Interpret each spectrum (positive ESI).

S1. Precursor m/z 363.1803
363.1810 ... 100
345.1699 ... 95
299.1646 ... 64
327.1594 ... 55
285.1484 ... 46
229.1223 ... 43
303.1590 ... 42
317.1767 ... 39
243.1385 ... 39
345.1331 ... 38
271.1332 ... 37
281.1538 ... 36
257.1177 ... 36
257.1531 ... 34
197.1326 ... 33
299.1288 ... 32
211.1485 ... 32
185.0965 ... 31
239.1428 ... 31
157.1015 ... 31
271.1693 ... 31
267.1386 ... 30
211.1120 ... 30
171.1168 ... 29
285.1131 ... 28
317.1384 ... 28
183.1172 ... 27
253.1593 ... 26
C20H27O6+; most likely C20H26O6 as [M+H]+. No structure assigned. Eluted at 387 s.
Fragment ions: 157.1015: C12H13+; 171.1168: C13H15+; 183.1172: C14H15+; 185.0965: C13H13O+; 197.1326: C15H17+; 211.1120: C15H15O+; 211.1485: C16H19+; 229.1223: C15H17O2+; 239.1428: C17H19O+; 243.1385: C16H19O2+; 253.1593: C18H21O+; 257.1177: C16H17O3+; 257.1531: C17H21O2+; 267.1386: C18H19O2+ loss of C2H8O4; 271.1332: C17H19O3+ loss of C3H8O3; 271.1693: C18H23O2+ loss of C2H4O4; 281.1538: C19H21O2+ loss of CH6O4; 285.1131: C17H17O4+ loss of C3H10O2; 285.1484: C18H21O3+ loss of C2H6O3; 299.1288: C18H19O4+ loss of C2H8O2; 299.1646: C19H23O3+ loss of CH2O2 + H2O; 303.1590: C18H23O4+ loss of C2H4O2; 317.1384: C18H21O5+ loss of C2H6O; 327.1594: C20H23O4+ loss of 2 H2O; 345.1699: C20H25O5+ loss of H2O; 363.1810: precursor

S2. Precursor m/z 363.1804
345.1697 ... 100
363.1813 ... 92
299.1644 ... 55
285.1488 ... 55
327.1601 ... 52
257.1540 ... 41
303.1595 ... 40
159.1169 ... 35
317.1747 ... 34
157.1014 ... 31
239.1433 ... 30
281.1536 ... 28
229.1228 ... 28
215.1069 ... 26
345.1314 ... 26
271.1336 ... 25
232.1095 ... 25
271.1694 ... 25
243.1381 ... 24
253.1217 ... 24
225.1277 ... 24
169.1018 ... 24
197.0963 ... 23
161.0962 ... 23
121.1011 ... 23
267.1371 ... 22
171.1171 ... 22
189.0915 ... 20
C20H27O6+; most likely C20H26O6 as [M+H]+. No structure assigned. Eluted at 406 s.
Fragment ions: 121.1011: C9H13+; 157.1014: C12H13+; 159.1169: C12H15+; 161.0962: C11H13O+; 169.1018: C13H13+; 171.1171: C13H15+; 189.0915: C12H13O2+; 197.0963: C14H13O+; 215.1069: C14H15O2+; 225.1277: C16H17O+; 229.1228: C15H17O2+; 232.1095: C14H16O3+•; 239.1433: C17H19O+; 243.1381: C16H19O2+; 253.1217: C17H17O2+; 257.1540: C17H21O2+; 267.1371: C18H19O2+ loss of C2H8O4; 271.1336: C17H19O3+ loss of C3H8O3; 271.1694: C18H23O2+ loss of C2H4O4; 281.1536: C19H21O2+ loss of CH6O4; 285.1488: C18H21O3+ loss of C2H6O3; 299.1644: C19H23O3+ loss of CH2O2 + H2O; 303.1595: C18H23O4+ loss of C2H4O2; 317.1747: C19H25O4+ loss of CH2O2; 327.1601: C20H23O4+ loss of 2 H2O; 345.1697: C20H25O5+ loss of H2O; 363.1813: precursor

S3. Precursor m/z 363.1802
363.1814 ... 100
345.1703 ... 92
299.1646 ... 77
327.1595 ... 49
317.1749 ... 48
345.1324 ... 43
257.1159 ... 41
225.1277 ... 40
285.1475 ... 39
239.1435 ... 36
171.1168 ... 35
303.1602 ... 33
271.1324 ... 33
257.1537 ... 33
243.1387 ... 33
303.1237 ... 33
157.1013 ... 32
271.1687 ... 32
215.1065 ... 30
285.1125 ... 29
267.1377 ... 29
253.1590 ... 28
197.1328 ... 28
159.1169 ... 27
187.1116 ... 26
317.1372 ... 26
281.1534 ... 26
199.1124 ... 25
C20H27O6+; most likely C20H26O6 as [M+H]+. No structure assigned. Eluted at 381 s.
Fragment ions: 157.1013: C12H13+; 159.1169: C12H15+; 171.1168: C13H15+; 187.1116: C13H15O+; 197.1328: C15H17+; 199.1124: C14H15O+; 215.1065: C14H15O2+; 225.1277: C16H17O+; 239.1435: C17H19O+; 243.1387: C16H19O2+; 253.1590: C18H21O+; 257.1537: C17H21O2+; 267.1377: C18H19O2+ loss of C2H8O4; 271.1324: C17H19O3+ loss of C3H8O3; 271.1687: C18H23O2+ loss of C2H4O4; 281.1534: C19H21O2+ loss of CH6O4; 285.1125: C17H17O4+ loss of C3H10O2; 299.1646: C19H23O3+ loss of CH2O2 + H2O; 303.1237: C17H19O5+ loss of C3H8O; 303.1602: C18H23O4+ loss of C2H4O2; 317.1749: C19H25O4+ loss of CH2O2; 327.1595: C20H23O4+ loss of 2 H2O; 345.1703: C20H25O5+ loss of H2O; 363.1814: precursor

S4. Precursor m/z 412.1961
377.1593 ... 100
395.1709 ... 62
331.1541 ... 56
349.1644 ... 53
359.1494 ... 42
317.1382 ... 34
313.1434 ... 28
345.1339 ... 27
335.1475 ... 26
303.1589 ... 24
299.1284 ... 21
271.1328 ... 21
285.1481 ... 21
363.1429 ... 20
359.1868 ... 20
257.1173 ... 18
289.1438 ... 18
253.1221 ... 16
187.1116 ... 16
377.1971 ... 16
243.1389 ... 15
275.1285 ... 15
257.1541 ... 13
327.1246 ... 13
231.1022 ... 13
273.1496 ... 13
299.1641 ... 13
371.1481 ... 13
C20H30NO8+; most likely C20H26O8 as [M+NH4]+. No structure assigned. Eluted at 374 s.
Fragment ions: 187.1116: C13H15O+; 231.1022: C14H15O3+; 243.1389: C16H19O2+; 253.1221: C17H17O2+; 257.1541: C17H21O2+; 271.1328: C17H19O3+; 273.1496: C17H21O3+; 275.1285: C16H19O4+; 285.1481: C18H21O3+; 289.1438: C17H21O4+; 299.1284: C18H19O4+; 299.1641: C19H23O3+; 303.1589: C18H23O4+; 313.1434: C19H21O4+ loss of CH9NO4; 317.1382: C18H21O5+ loss of C2H9NO3; 331.1541: C19H23O5+ loss of CH7NO3; 345.1339: C19H21O6+ loss of CH9NO2; 349.1644: C19H25O6+ loss of CH5NO2; 359.1494: C20H23O6+ loss of 2 H2O + NH3; 363.1429: C19H23O7+ loss of CH7NO; 377.1593: C20H25O7+ loss of H2O + NH3; 395.1709: C20H27O8+ loss of NH3

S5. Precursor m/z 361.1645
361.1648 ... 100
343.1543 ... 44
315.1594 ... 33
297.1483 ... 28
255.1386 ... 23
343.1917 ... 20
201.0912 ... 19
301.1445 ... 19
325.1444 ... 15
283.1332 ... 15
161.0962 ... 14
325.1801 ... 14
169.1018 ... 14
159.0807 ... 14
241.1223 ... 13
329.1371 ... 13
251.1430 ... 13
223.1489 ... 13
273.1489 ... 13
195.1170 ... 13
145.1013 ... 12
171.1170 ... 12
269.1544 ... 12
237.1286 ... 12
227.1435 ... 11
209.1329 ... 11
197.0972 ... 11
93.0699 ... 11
C20H25O6+; most likely C20H24O6 as [M+H]+. No structure assigned. Eluted at 412 s.
Fragment ions: 93.0699: C7H9+; 145.1013: C11H13+; 159.0807: C11H11O+; 161.0962: C11H13O+; 169.1018: C13H13+; 171.1170: C13H15+; 195.1170: C15H15+; 197.0972: C14H13O+; 201.0912: C13H13O2+; 209.1329: C16H17+; 223.1489: C17H19+; 227.1435: C16H19O+; 241.1223: C16H17O2+; 251.1430: C18H19O+; 255.1386: C17H19O2+; 269.1544: C18H21O2+ loss of C2H4O4; 273.1489: C17H21O3+ loss of C3H4O3; 283.1332: C18H19O3+ loss of C2H6O3; 297.1483: C19H21O3+ loss of CH2O2 + H2O; 301.1445: C18H21O4+ loss of C2H4O2; 315.1594: C19H23O4+ loss of CH2O2; 325.1444: C20H21O4+ loss of 2 H2O; 343.1543: C20H23O5+ loss of H2O; 361.1648: precursor

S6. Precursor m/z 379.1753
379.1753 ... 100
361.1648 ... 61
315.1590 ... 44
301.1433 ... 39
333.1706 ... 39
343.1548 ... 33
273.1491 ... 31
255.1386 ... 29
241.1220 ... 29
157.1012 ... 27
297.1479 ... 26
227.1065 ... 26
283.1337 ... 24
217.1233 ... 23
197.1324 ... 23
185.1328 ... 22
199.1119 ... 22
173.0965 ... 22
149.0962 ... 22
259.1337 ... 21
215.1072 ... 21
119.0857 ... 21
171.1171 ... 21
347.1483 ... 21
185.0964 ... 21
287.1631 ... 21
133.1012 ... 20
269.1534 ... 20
The ion is C20H27O7+. Eluted at 404 s.
Fragment ions: 119.0857: C9H11+; 133.1012: C10H13+; 149.0962: C10H13O+; 157.1012: C12H13+; 171.1171: C13H15+; 173.0965: C12H13O+; 185.0964: C13H13O+; 185.1328: C14H17+; 197.1324: C15H17+; 199.1119: C14H15O+; 215.1072: C14H15O2+; 217.1233: C14H17O2+; 227.1065: C15H15O2+; 241.1220: C16H17O2+; 255.1386: C17H19O2+; 259.1337: C16H19O3+; 269.1534: C18H21O2+; 273.1491: C17H21O3+; 283.1337: C18H19O3+ loss of C2H8O4; 297.1479: C19H21O3+ loss of CH6O4; 301.1433: C18H21O4+ loss of C2H6O3; 315.1590: C19H23O4+ loss of CH2O2 + H2O; 333.1706: C19H25O5+ loss of CH2O2; 343.1548: C20H23O5+ loss of 2 H2O; 347.1483: C19H23O6+ loss of CH4O; 361.1648: C20H25O6+ loss of H2O; 379.1753: precursor

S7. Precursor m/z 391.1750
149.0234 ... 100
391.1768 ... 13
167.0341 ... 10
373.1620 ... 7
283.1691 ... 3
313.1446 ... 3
C21H27O7+; most likely C21H26O7 as [M+H]+. No structure assigned. Eluted at 404 s.
Fragment ions: 149.0234: C8H5O3+; 167.0341: C8H7O4+; 391.1768: precursor
Candidates for C21H26O7 [M+H]+, with the chance of each: Salvinorin B, COC(=O)C1CC(O)C(=O)C2C1(C)CCC1C(=O)OC(c3ccoc3)CC12C 24%; C=C1CC23CC1(O)CCC2C12C=COC(O1)C(C)(C(=O)OC)C2C3C(=O)OC 10%; CCOC(=O)C1CC(O)CC2C1C1CC3(OC(c4ccoc4)CC23C)C(=O)O1 6%; not listed 60%

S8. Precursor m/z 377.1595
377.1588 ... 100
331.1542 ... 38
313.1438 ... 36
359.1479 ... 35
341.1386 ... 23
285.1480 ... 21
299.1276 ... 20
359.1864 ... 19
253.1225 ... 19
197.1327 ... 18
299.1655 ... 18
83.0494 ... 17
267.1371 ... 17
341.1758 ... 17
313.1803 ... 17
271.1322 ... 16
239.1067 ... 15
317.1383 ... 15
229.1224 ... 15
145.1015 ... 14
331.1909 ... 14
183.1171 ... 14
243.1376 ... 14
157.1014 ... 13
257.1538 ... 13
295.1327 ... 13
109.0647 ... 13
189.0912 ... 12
The ion is C20H25O7+. Eluted at 383 s.
Fragment ions: 83.0494: C5H7O+; 109.0647: C7H9O+; 145.1015: C11H13+; 157.1014: C12H13+; 183.1171: C14H15+; 189.0912: C12H13O2+; 197.1327: C15H17+; 229.1224: C15H17O2+; 239.1067: C16H15O2+; 243.1376: C16H19O2+; 253.1225: C17H17O2+; 257.1538: C17H21O2+; 267.1371: C18H19O2+; 271.1322: C17H19O3+; 285.1480: C18H21O3+ loss of C2H4O4; 295.1327: C19H19O3+ loss of CH6O4; 299.1276: C18H19O4+ loss of C2H6O3; 313.1438: C19H21O4+ loss of CH2O2 + H2O; 317.1383: C18H21O5+ loss of C2H4O2; 331.1542: C19H23O5+ loss of CH2O2; 341.1386: C20H21O5+ loss of 2 H2O; 377.1588: precursor

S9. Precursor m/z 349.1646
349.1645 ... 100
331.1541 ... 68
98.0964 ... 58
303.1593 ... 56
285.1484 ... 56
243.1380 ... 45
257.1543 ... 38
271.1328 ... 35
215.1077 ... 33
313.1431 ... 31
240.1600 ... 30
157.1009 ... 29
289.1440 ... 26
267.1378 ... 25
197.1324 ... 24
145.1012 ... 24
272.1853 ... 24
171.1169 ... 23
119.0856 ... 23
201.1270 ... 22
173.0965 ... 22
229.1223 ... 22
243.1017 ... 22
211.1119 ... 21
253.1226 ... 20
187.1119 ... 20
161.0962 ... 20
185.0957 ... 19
The ion is C19H25O6+. Eluted at 377 s.
Fragment ions: 119.0856: C9H11+; 145.1012: C11H13+; 157.1009: C12H13+; 161.0962: C11H13O+; 171.1169: C13H15+; 173.0965: C12H13O+; 185.0957: C13H13O+; 187.1119: C13H15O+; 197.1324: C15H17+; 201.1270: C14H17O+; 211.1119: C15H15O+; 215.1077: C14H15O2+; 229.1223: C15H17O2+; 243.1017: C15H15O3+; 243.1380: C16H19O2+; 253.1226: C17H17O2+ loss of C2H8O4; 257.1543: C17H21O2+ loss of C2H4O4; 267.1378: C18H19O2+ loss of CH6O4; 271.1328: C17H19O3+ loss of C2H6O3; 285.1484: C18H21O3+ loss of CH2O2 + H2O; 289.1440: C17H21O4+ loss of C2H4O2; 303.1593: C18H23O4+ loss of CH2O2; 313.1431: C19H21O4+ loss of 2 H2O; 331.1541: C19H23O5+ loss of H2O; 349.1645: precursor

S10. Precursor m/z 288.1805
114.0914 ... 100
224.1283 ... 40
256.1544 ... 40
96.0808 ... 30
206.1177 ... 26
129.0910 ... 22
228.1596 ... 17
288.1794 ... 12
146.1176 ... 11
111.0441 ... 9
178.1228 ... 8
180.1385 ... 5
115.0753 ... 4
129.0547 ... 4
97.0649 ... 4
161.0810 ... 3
The ion is C14H26NO5+. Likely class: Fatty Acyls. Eluted at 373 s.
Fragment ions: 96.0808: C6H10N+; 111.0441: C6H7O2+; 114.0914: C6H12NO+; 115.0753: C6H11O2+; 129.0910: C7H13O2+; 146.1176: C7H16NO2+; 178.1228: C11H16NO+; 180.1385: C11H18NO+; 206.1177: C12H16NO2+ loss of C2H10O3; 224.1283: C12H18NO3+ loss of C2H8O2; 228.1596: C12H22NO3+ loss of C2H4O2; 256.1544: C13H22NO4+ loss of CH4O; 288.1794: precursor

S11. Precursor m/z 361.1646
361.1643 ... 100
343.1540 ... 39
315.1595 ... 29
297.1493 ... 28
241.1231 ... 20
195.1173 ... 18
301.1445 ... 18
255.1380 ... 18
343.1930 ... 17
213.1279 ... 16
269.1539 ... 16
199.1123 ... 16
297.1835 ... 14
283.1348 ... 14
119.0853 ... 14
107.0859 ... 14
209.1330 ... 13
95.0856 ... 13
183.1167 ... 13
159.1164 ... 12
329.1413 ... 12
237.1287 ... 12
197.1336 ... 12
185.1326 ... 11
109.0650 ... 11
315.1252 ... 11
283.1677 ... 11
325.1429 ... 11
The ion is C20H25O6+. Eluted at 422 s.
Fragment ions: 95.0856: C7H11+; 107.0859: C8H11+; 109.0650: C7H9O+; 119.0853: C9H11+; 159.1164: C12H15+; 183.1167: C14H15+; 185.1326: C14H17+; 195.1173: C15H15+; 199.1123: C14H15O+; 209.1330: C16H17+; 213.1279: C15H17O+; 241.1231: C16H17O2+; 255.1380: C17H19O2+; 269.1539: C18H21O2+ loss of C2H4O4; 297.1493: C19H21O3+ loss of CH2O2 + H2O; 301.1445: C18H21O4+ loss of C2H4O2; 315.1595: C19H23O4+ loss of CH2O2; 325.1429: C20H21O4+ loss of 2 H2O; 343.1540: C20H23O5+ loss of H2O; 361.1643: precursor

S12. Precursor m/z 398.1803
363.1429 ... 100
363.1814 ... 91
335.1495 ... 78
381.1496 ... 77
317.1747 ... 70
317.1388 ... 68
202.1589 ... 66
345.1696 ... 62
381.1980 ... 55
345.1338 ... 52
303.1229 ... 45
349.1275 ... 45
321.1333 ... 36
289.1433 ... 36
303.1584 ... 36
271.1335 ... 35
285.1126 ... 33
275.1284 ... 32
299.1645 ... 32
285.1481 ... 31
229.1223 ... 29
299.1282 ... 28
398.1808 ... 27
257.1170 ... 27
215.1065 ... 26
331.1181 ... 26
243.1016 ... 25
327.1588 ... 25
The ion is C19H28NO8+. Eluted at 376 s.
Fragment ions: 202.1589: C14H20N+; 215.1065: C14H15O2+; 229.1223: C15H17O2+; 257.1170: C16H17O3+; 271.1335: C17H19O3+; 275.1284: C16H19O4+; 285.1126: C17H17O4+; 285.1481: C18H21O3+; 289.1433: C17H21O4+; 299.1282: C18H19O4+ loss of CH9NO4; 303.1229: C17H19O5+ loss of C2H9NO3; 303.1584: C18H23O4+ loss of CH5NO4; 317.1388: C18H21O5+ loss of CH7NO3; 321.1333: C17H21O6+ loss of C2H7NO2; 331.1181: C18H19O6+ loss of CH9NO2; 335.1495: C18H23O6+ loss of CH5NO2; 345.1338: C19H21O6+ loss of 2 H2O + NH3; 349.1275: C18H21O7+ loss of CH7NO; 363.1429: C19H23O7+ loss of H2O + NH3; 398.1808: precursor

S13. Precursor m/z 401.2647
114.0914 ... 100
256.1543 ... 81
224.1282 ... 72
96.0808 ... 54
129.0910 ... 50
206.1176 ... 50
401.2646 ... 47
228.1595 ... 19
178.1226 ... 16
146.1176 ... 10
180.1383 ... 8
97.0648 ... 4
The ion is C20H37N2O6+. Likely class: Fatty Acyls. Eluted at 393 s.
Fragment ions: 96.0808: C6H10N+; 97.0648: C6H9O+; 114.0914: C6H12NO+; 129.0910: C7H13O2+; 146.1176: C7H16NO2+; 178.1226: C11H16NO+; 180.1383: C11H18NO+; 206.1176: C12H16NO2+; 224.1282: C12H18NO3+; 228.1595: C12H22NO3+; 256.1543: C13H22NO4+; 401.2646: precursor

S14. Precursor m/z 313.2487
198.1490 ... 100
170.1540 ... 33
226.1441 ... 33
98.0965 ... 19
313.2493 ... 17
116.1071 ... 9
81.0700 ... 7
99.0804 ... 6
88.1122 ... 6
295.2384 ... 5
C17H33N2O3+; most likely C17H32N2O3 as [M+H]+. No structure assigned. Eluted at 388 s.
Fragment ions: 81.0700: C6H9+; 88.1122: C5H14N+; 98.0965: C6H12N+; 99.0804: C6H11O+; 116.1071: C6H14NO+; 170.1540: C10H20NO+; 198.1490: C11H20NO2+; 226.1441: C12H20NO3+ loss of C5H13N; 295.2384: C17H31N2O2+ loss of H2O; 313.2493: precursor
Candidates for C17H32N2O3 [M+H]+, with the chance of each: CCCCCNC(=O)CCCCC(=O)NCCCCCC=O (in silico) 11%; not listed 89%

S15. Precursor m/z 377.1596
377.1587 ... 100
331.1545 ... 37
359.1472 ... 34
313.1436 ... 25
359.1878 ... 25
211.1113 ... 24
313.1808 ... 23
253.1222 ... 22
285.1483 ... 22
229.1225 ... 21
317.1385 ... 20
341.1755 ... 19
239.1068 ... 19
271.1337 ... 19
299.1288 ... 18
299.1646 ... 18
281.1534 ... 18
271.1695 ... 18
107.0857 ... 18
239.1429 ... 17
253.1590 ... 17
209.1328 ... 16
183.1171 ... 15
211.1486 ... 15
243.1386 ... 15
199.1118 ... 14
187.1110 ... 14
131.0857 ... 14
The ion is C20H25O7+. Eluted at 394 s.
Fragment ions: 107.0857: C8H11+; 131.0857: C10H11+; 183.1171: C14H15+; 187.1110: C13H15O+; 199.1118: C14H15O+; 209.1328: C16H17+; 211.1113: C15H15O+; 211.1486: C16H19+; 229.1225: C15H17O2+; 239.1068: C16H15O2+; 239.1429: C17H19O+; 243.1386: C16H19O2+; 253.1222: C17H17O2+; 253.1590: C18H21O+; 271.1337: C17H19O3+; 271.1695: C18H23O2+; 281.1534: C19H21O2+ loss of CH4O5; 285.1483: C18H21O3+ loss of C2H4O4; 299.1288: C18H19O4+ loss of C2H6O3; 299.1646: C19H23O3+ loss of CH2O4; 313.1436: C19H21O4+ loss of CH2O2 + H2O; 317.1385: C18H21O5+ loss of C2H4O2; 331.1545: C19H23O5+ loss of CH2O2; 377.1587: precursor

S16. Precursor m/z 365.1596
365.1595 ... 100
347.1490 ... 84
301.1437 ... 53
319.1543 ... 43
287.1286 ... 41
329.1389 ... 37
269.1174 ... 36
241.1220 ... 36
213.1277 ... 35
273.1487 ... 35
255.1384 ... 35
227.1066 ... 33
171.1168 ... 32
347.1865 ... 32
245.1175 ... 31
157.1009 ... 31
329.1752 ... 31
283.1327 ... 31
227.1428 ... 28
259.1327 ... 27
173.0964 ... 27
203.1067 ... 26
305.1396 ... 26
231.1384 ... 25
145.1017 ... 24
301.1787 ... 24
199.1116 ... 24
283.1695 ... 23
The ion is C19H25O7+. Eluted at 373 s.
Fragment ions: 145.1017: C11H13+; 157.1009: C12H13+; 171.1168: C13H15+; 173.0964: C12H13O+; 199.1116: C14H15O+; 203.1067: C13H15O2+; 213.1277: C15H17O+; 227.1066: C15H15O2+; 227.1428: C16H19O+; 231.1384: C15H19O2+; 241.1220: C16H17O2+; 245.1175: C15H17O3+; 255.1384: C17H19O2+; 259.1327: C16H19O3+; 269.1174: C17H17O3+ loss of C2H8O4; 273.1487: C17H21O3+ loss of C2H4O4; 283.1327: C18H19O3+ loss of CH6O4; 287.1286: C17H19O4+ loss of C2H6O3; 301.1437: C18H21O4+ loss of CH2O2 + H2O; 319.1543: C18H23O5+ loss of CH2O2; 329.1389: C19H21O5+ loss of 2 H2O; 347.1490: C19H23O6+ loss of H2O; 365.1595: precursor

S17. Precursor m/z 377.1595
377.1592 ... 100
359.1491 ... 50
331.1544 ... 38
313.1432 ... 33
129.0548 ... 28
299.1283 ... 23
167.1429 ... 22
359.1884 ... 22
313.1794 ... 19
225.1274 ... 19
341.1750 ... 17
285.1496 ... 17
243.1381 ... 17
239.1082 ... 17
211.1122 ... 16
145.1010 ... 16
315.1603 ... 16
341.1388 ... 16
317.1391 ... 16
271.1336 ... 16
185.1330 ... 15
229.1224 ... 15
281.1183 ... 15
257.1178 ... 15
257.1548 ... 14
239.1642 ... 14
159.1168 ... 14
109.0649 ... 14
The ion is C20H25O7+. Eluted at 370 s.
Fragment ions: 109.0649: C7H9O+; 129.0548: C6H9O3+; 145.1010: C11H13+; 159.1168: C12H15+; 167.1429: C11H19O+; 185.1330: C14H17+; 211.1122: C15H15O+; 225.1274: C16H17O+; 229.1224: C15H17O2+; 243.1381: C16H19O2+; 257.1178: C16H17O3+; 271.1336: C17H19O3+; 281.1183: C18H17O3+ loss of C2H8O4; 285.1496: C18H21O3+ loss of C2H4O4; 299.1283: C18H19O4+ loss of C2H6O3; 313.1432: C19H21O4+ loss of CH2O2 + H2O; 317.1391: C18H21O5+ loss of C2H4O2; 331.1544: C19H23O5+ loss of CH2O2; 341.1388: C20H21O5+ loss of 2 H2O; 359.1491: C20H23O6+ loss of H2O; 377.1592: precursor

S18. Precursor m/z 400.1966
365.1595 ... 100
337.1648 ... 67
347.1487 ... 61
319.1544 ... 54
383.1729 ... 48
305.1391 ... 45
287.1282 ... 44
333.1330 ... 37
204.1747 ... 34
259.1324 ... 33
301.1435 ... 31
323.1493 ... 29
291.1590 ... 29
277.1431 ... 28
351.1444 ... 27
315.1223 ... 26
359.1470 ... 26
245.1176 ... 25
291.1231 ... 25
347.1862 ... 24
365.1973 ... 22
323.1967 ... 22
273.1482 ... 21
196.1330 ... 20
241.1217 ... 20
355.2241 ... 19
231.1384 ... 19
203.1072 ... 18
The ion is C19H30NO8+. Eluted at 389 s.
Fragment ions: 196.1330: C11H18NO2+; 203.1072: C13H15O2+; 204.1747: C14H22N+; 231.1384: C15H19O2+; 241.1217: C16H17O2+; 259.1324: C16H19O3+; 273.1482: C17H21O3+; 277.1431: C16H21O4+; 287.1282: C17H19O4+; 291.1231: C16H19O5+; 291.1590: C17H23O4+; 301.1435: C18H21O4+ loss of CH9NO4; 305.1391: C17H21O5+ loss of C2H9NO3; 315.1223: C18H19O5+ loss of CH11NO3; 319.1544: C18H23O5+ loss of CH7NO3; 323.1493: C17H23O6+ loss of C2H7NO2; 333.1330: C18H21O6+ loss of CH9NO2; 337.1648: C18H25O6+ loss of CH5NO2; 347.1487: C19H23O6+ loss of 2 H2O + NH3; 351.1444: C18H23O7+ loss of CH7NO; 365.1595: C19H25O7+ loss of H2O + NH3

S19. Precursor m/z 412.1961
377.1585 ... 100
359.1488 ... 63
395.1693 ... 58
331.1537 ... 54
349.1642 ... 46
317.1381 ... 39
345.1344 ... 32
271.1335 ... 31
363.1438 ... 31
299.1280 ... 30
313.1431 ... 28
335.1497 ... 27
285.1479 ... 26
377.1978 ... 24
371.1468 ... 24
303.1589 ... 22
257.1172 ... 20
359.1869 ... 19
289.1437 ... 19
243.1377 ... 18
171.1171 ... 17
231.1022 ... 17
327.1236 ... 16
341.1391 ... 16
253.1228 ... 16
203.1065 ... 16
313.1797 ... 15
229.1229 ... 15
C20H30NO8+; most likely C20H26O8 as [M+NH4]+. No structure assigned. Eluted at 380 s.
Fragment ions: 171.1171: C13H15+; 203.1065: C13H15O2+; 229.1229: C15H17O2+; 231.1022: C14H15O3+; 243.1377: C16H19O2+; 253.1228: C17H17O2+; 271.1335: C17H19O3+; 285.1479: C18H21O3+; 289.1437: C17H21O4+; 299.1280: C18H19O4+; 303.1589: C18H23O4+; 313.1431: C19H21O4+ loss of CH9NO4; 317.1381: C18H21O5+ loss of C2H9NO3; 327.1236: C19H19O5+ loss of CH11NO3; 331.1537: C19H23O5+ loss of CH7NO3; 335.1497: C18H23O6+ loss of C2H7NO2; 341.1391: C20H21O5+ loss of H9NO3; 345.1344: C19H21O6+ loss of CH9NO2; 349.1642: C19H25O6+ loss of CH5NO2; 359.1488: C20H23O6+ loss of 2 H2O + NH3; 363.1438: C19H23O7+ loss of CH7NO; 377.1585: C20H25O7+ loss of H2O + NH3; 395.1693: C20H27O8+ loss of NH3

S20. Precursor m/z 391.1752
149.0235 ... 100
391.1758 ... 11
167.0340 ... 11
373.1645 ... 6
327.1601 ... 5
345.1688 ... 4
The ion is C21H27O7+. Eluted at 416 s.
Fragment ions: 149.0235: C8H5O3+; 167.0340: C8H7O4+; 327.1601: C20H23O4+ loss of CH2O2 + H2O; 345.1688: C20H25O5+ loss of CH2O2; 373.1645: C21H25O6+ loss of H2O; 391.1758: precursor

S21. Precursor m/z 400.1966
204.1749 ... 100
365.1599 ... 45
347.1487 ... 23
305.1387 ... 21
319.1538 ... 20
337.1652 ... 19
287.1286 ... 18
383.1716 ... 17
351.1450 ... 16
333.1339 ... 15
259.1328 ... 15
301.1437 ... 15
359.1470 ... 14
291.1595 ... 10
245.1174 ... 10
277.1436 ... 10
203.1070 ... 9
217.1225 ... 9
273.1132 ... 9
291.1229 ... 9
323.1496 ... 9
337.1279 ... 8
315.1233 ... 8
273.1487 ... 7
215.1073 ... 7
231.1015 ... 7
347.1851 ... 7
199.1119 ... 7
The ion is C19H30NO8+. Eluted at 372 s.
Fragment ions: 199.1119: C14H15O+; 203.1070: C13H15O2+; 204.1749: C14H22N+; 215.1073: C14H15O2+; 217.1225: C14H17O2+; 259.1328: C16H19O3+; 273.1132: C16H17O4+; 273.1487: C17H21O3+; 277.1436: C16H21O4+; 287.1286: C17H19O4+; 291.1229: C16H19O5+; 291.1595: C17H23O4+; 301.1437: C18H21O4+ loss of CH9NO4; 305.1387: C17H21O5+ loss of C2H9NO3; 315.1233: C18H19O5+ loss of CH11NO3; 319.1538: C18H23O5+ loss of CH7NO3; 323.1496: C17H23O6+ loss of C2H7NO2; 333.1339: C18H21O6+ loss of CH9NO2; 337.1279: C17H21O7+ loss of C2H9NO; 337.1652: C18H25O6+ loss of CH5NO2; 347.1487: C19H23O6+ loss of 2 H2O + NH3; 351.1450: C18H23O7+ loss of CH7NO; 365.1599: C19H25O7+ loss of H2O + NH3

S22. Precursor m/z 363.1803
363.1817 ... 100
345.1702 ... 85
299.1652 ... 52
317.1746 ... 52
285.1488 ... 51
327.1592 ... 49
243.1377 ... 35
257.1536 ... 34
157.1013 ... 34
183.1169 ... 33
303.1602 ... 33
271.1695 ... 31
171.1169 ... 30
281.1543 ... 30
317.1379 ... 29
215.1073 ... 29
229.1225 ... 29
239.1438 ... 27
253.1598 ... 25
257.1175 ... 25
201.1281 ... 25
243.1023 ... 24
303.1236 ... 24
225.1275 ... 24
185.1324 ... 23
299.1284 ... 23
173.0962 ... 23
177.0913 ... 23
C20H27O6+; most likely C20H26O6 as [M+H]+. No structure assigned. Eluted at 400 s.
Fragment ions: 157.1013: C12H13+; 171.1169: C13H15+; 173.0962: C12H13O+; 177.0913: C11H13O2+; 183.1169: C14H15+; 185.1324: C14H17+; 201.1281: C14H17O+; 215.1073: C14H15O2+; 225.1275: C16H17O+; 229.1225: C15H17O2+; 239.1438: C17H19O+; 243.1023: C15H15O3+; 243.1377: C16H19O2+; 253.1598: C18H21O+; 257.1175: C16H17O3+; 257.1536: C17H21O2+; 271.1695: C18H23O2+ loss of C2H4O4; 281.1543: C19H21O2+ loss of CH6O4; 285.1488: C18H21O3+ loss of C2H6O3; 299.1284: C18H19O4+ loss of C2H8O2; 299.1652: C19H23O3+ loss of CH2O2 + H2O; 303.1236: C17H19O5+ loss of C3H8O; 303.1602: C18H23O4+ loss of C2H4O2; 317.1379: C18H21O5+ loss of C2H6O; 317.1746: C19H25O4+ loss of CH2O2; 327.1592: C20H23O4+ loss of 2 H2O; 345.1702: C20H25O5+ loss of H2O; 363.1817: precursor

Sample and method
Source given for the study: environmental samples
Mass spectrometer: Q Exactive
Method: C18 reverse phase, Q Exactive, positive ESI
Extract: solid phase extraction (PPL), methanol
Material: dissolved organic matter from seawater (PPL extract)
Dataset: Lab ETNP 2017 and 2018
